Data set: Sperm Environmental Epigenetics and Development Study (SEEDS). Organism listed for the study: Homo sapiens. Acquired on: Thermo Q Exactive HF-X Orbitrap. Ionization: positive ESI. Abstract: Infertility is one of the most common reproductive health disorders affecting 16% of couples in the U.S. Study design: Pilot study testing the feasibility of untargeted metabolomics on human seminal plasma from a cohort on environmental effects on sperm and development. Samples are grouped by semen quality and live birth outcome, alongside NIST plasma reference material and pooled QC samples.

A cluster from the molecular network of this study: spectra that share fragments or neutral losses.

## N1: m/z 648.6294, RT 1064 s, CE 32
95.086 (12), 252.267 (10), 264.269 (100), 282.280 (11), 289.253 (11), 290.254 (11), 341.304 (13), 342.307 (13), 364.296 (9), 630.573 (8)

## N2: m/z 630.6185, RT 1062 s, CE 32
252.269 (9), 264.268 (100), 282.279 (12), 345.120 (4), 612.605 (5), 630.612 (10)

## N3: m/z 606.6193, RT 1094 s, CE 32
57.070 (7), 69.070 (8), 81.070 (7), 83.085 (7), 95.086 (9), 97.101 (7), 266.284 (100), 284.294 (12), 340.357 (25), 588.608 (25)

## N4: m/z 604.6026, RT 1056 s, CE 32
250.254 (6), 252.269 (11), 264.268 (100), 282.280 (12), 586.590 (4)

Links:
N2 vs N4: delta m/z 26.016, +C2H2
N1 vs N2: delta m/z 18.011, +H2O
N3 vs N4: delta m/z 2.017, +H2

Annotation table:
N2: Fragments: 282.279 C18H36NO+, 264.268 C18H34N+, 252.269 C17H34N+. Fragments are those of a ceramide. Mass fits Cer 18:1;O2/24:1, C42H81NO3, as [M+H-H2O]+.
N4: ceramide; Cer 18:1;O2/22:0; C40H79NO3; [M+H-H2O]+. Double-bond positions are not determined.
N1: Lipid: Cer 18:1;O2/24:1 (C42H81NO3, [M+H]+).
N3: Composition C40H80NO2+; not identified further.
